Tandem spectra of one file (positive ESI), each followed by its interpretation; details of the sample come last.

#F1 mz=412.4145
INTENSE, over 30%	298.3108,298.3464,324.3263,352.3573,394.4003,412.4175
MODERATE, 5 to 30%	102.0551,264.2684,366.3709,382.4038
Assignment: Likely formula C26H53NO2 ([M+H]+, ion C26H54NO2+). RT = 2514 s.
Fragment ions: 102.0551: C4H8NO2+; 298.3108: C19H40NO+ loss of C7H14O; 298.3464: C20H44N+ loss of C6H10O2; 324.3263: C21H42NO+ loss of C5H12O; 352.3573: C23H46NO+ loss of C3H8O; 366.3709: C24H48NO+ loss of C2H6O; 382.4038: C25H52NO+ loss of CH2O; 412.4175: C26H54NO2+ (precursor)

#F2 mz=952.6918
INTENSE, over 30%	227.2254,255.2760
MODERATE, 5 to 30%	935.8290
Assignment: No annotation. RT = 2518 s

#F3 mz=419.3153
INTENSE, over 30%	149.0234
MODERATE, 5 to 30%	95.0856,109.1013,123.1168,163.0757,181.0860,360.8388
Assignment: Likely formula C26H42O4 ([M+H]+, ion C26H43O4+). Class: Benzene and substituted derivatives. RT = 2525 s.
Fragment ions: 95.0856: C7H11+; 109.1013: C8H13+; 123.1168: C9H15+; 149.0234: C8H5O3+; 163.0757: C10H11O2+; 181.0860: C10H13O3+
Candidates for C26H42O4 [M+H]+, with the chance of each: Diisononyl phthalate, CC(C)CCCCCCOC(=O)c1ccccc1C(=O)OCCCCCCC(C)C (0.30); Octyl decyl phthalate, CCCCCCCCCCOC(=O)c1ccccc1C(=O)OCCCCCCCC (0.03); Dinonyl phthalate, CCCCCCCCCOC(=O)c1ccccc1C(=O)OCCCCCCCCC (0.03); something else (0.64)

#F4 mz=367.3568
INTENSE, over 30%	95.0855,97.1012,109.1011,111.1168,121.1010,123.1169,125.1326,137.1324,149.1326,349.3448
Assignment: Likely formula C24H46O2 ([M+H]+, ion C24H47O2+). RT = 2553 s.
Fragment ions: 95.0855: C7H11+; 97.1012: C7H13+; 109.1011: C8H13+; 111.1168: C8H15+; 121.1010: C9H13+; 123.1169: C9H15+; 125.1326: C9H17+; 137.1324: C10H17+; 149.1326: C11H17+; 349.3448: C24H45O+ loss of H2O

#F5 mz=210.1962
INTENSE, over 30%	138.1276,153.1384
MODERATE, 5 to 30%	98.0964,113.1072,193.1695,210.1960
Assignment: Likely formula C12H23N3 ([M+H]+, ion C12H24N3+). RT = 2555 s.
Fragment ions: 98.0964: C6H12N+ loss of C6H12N2; 113.1072: C6H13N2+ loss of C6H11N; 138.1276: C9H16N+ loss of C3H8N2; 153.1384: C9H17N2+ loss of C3H7N; 193.1695: C12H21N2+ loss of NH3; 210.1960: C12H24N3+ (precursor)

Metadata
Species: Homo sapiens
Instrument: LTQ Orbitrap Velos
Study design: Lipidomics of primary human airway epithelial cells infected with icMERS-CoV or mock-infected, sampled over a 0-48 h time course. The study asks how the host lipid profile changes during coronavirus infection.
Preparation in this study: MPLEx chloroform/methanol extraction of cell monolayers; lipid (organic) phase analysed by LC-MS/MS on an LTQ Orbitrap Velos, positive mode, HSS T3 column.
Treatment: icMERS-CoV infection
Method: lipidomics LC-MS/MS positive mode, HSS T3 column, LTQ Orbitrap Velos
Time: 48 h
Material: primary human airway epithelial cells
Title: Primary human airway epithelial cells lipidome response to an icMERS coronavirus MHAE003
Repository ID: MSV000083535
